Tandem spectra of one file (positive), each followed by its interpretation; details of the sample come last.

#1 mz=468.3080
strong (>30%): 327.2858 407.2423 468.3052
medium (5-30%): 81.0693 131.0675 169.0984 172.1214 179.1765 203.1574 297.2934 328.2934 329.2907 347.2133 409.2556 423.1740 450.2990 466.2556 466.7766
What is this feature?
[M+H]+ of LPE 17:0, C22H46NO7P (rule-based lipid annotation). The spectrum gives chain length, not branching or attachment site. RT = 6.0 min.
Peaks: 468.3052: C22H47NO7P+ precursor | 450.2990: C22H45NO6P+ (H2O lost) | 169.0984: C6H18O3P+ | 81.0693: C6H9+

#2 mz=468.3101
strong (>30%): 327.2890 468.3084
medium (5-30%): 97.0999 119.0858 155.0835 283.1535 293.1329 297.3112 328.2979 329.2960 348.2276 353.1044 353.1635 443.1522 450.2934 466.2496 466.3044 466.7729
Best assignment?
Level 3: LPE 17:0 | C22H46NO7P | [M+H]+. The spectrum gives chain length, not branching or attachment site. RT = 6.0 min.
Peaks: 468.3084: C22H47NO7P+ precursor | 450.2934: C22H45NO6P+ (H2O lost) | 348.2276: C17H35NO4P+ | 327.2890: C20H39O3+ | 155.0835: C5H16O3P+ | 119.0858: C9H11+ | 97.0999: C7H13+

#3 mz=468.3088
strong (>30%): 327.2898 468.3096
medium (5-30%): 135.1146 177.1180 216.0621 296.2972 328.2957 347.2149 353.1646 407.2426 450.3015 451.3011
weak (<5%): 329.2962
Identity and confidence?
Fragments are those of a lysophosphatidylethanolamine. Mass fits LPE 17:0, C22H46NO7P, as [M+H]+. Branching and the place of the chain on the backbone are not determined. RT = 6.1 min.
Peaks: 468.3096: C22H47NO7P+ precursor | 327.2898: C20H39O3+ | 216.0621: C5H15NO6P+

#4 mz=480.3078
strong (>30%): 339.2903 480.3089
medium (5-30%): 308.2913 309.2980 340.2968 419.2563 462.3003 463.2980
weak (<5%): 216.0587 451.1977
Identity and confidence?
LPE 18:1, C23H46NO7P, [M+H]+; lysophosphatidylethanolamine by its class-specific fragments. RT = 6.0 min.
Peaks: 480.3089: C23H47NO7P+ precursor | 419.2563: C21H40O6P+ (C2H7NO lost)

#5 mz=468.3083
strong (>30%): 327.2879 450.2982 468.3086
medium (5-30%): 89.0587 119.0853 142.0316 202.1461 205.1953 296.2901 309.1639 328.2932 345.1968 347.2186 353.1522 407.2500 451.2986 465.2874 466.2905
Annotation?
Lipid: LPE 17:0 (C22H46NO7P, [M+H]+). Branching and the place of the chain on the backbone are not determined. RT = 6.1 min.
Peaks: 468.3086: C22H47NO7P+ precursor | 450.2982: C22H45NO6P+ (H2O lost) | 327.2879: C20H39O3+ | 205.1953: C15H25+ | 119.0853: C9H11+ | 89.0587: C4H9O2+

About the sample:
Sample origin: Homo sapiens
Mass spectrometer: maXis
Study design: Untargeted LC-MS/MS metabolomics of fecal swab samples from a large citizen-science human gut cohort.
Material: feces
Clinical group: unhealthy (not otherwise specified)
Extract: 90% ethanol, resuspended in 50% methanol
Dataset: AmericanGut3K dataset
